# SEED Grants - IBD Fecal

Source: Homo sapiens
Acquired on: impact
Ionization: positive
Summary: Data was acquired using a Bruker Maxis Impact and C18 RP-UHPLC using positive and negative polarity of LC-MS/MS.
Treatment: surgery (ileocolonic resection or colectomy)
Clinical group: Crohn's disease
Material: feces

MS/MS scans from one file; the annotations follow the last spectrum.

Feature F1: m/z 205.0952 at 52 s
(91.0532,6) C7H7+ / (115.0528,21) C9H7+ (C2H6N2O2 lost) / (116.0560,3) / (117.0573,15) / (118.0635,95) C8H8N+ from *c1c[nH]c2ccccc12 / (119.0693,5) / (130.0636,21) C9H8N+ indolylmethyl (quinolinium) / (132.0786,29) / (142.0632,23) / (143.0703,54) / (144.0780,46) / (145.0792,5) / (146.0585,100) C9H8NO+ (C2H5NO lost) / (147.0627,9) / (159.0895,14) / (160.0742,6) / (170.0586,17) C11H8NO+ (H2O + NH3 lost) / (188.0695,16) C11H10NO2+ (NH3 lost)
Feature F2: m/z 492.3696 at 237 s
(120.0777,4) / (128.0676,12) / (474.3575,100) C29H48NO4+ (H2O lost) / (475.3600,31) / (476.3669,7)
Feature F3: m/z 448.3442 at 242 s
(128.0706,5) C6H10NO2+ / (161.1299,17) / (255.2107,7) C19H27+ / (273.2191,27) C19H29O+ / (428.3154,5) / (430.3322,100) C27H44NO3+ (H2O lost) / (431.3344,31) / (432.3353,6) / (448.3405,12) C27H46NO4+ precursor
Feature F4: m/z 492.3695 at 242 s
(128.0659,4) / (130.0861,3) / (398.3421,100) C27H44NO+ (C2H6O4 lost) / (399.3475,18) / (474.3579,49) C29H48NO4+ (H2O lost) / (475.3613,15) / (476.3663,3)
Feature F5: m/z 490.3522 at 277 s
(121.0623,10) / (147.0786,5) / (147.1155,8) C11H15+ / (156.1004,7) C8H14NO2+ / (161.1306,18) / (165.0896,7) C10H13O2+ / (178.1223,6) C11H16NO+ / (255.2059,15) / (273.2188,54) C19H29O+ / (274.2228,7) / (383.2953,32) C26H39O2+ / (384.2952,13) / (412.3218,43) C27H42NO2+ (C2H6O3 lost) / (413.3246,16) / (430.3314,100) C27H44NO3+ (C2H4O2 lost) / (431.3363,33) / (472.3411,15) C29H46NO4+ (H2O lost) / (490.3528,40) C29H48NO5+ precursor
Feature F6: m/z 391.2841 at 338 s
(133.0985,12) / (145.0996,57) C11H13+ / (147.1149,20) / (149.1302,19) / (159.1149,11) / (187.1456,10) / (199.1476,19) C15H19+ / (201.1626,15) C15H21+ / (213.1607,11) / (215.1783,19) C16H23+ / (227.1781,13) C17H23+ / (245.1533,13) C16H21O2+ / (309.2568,100) C23H33+ (CH6O4 lost) / (310.2590,23) / (319.2417,10) C24H31+ (H8O4 lost) / (337.2538,26) C24H33O+ (3 H2O lost) / (355.2624,44) C24H35O2+ (2 H2O lost) / (356.2648,14)
Feature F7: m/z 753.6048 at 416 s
(135.1159,11) C10H15+ / (137.1275,7) / (149.1299,18) / (151.1118,5) C10H15O+ / (177.1635,12) C13H21+ / (181.1202,8) / (191.1746,7) / (195.1369,11) C12H19O2+ / (209.1507,6) / (249.1831,9) C16H25O2+ / (263.2008,13) C17H27O2+ / (323.2709,12) C24H35+ / (341.2881,18) / (359.2943,100) C24H39O2+ / (360.2973,40)

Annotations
F1 (205.0952): [M+H]+, C11H12N2O2, c12ccccc1c(CC(N)C(=O)O)c[nH]2, Tryptophan [level 2]. Compound class: Organoheterocyclic compounds / Indoles and derivatives.
F2 (492.3696): Likely formula C29H49NO5 ([M+H]+, ion C29H50NO5+). Likely class: Steroids and steroid derivatives. (p = 0.91)
F3 (448.3442): Ion formula C27H46NO4+; adduct and structure open. Likely class: Steroids and steroid derivatives.
F4 (492.3695): Best ion formula, uncertain: C29H50NO5+.
F5 (490.3522): Likely formula C29H47NO5 ([M+H]+, ion C29H48NO5+). Likely class: Steroids and steroid derivatives. (p = 0.94).
Possible structures for C29H47NO5 [M+H]+ (probability): CC(=O)OC1CC(CO)CNC12OC1CC3C4CCC5CC(O)CCC5(C)C4CCC3(C)C1C2C (in silico), p=15%; CC(=O)OC1CCC2(C)C(CCC3C2CCC2(C)C3CC3OC4(NCC(CO)CC4O)C(C)C32)C1 (in silico), p=3%; not listed, p=82%
F6 (391.2841): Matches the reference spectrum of 12-Ketolithocholic acid. Formula C24H38O4, ion [M+H]+, structure CC(CCC(=O)O)C1CCC2C3CCC4CC(O)CCC4(C)C3CC(=O)C12C. (Steroids and steroid derivatives)
F7 (753.6048): Ion formula C48H81O6+; adduct and structure open. Likely class: Steroids and steroid derivatives.
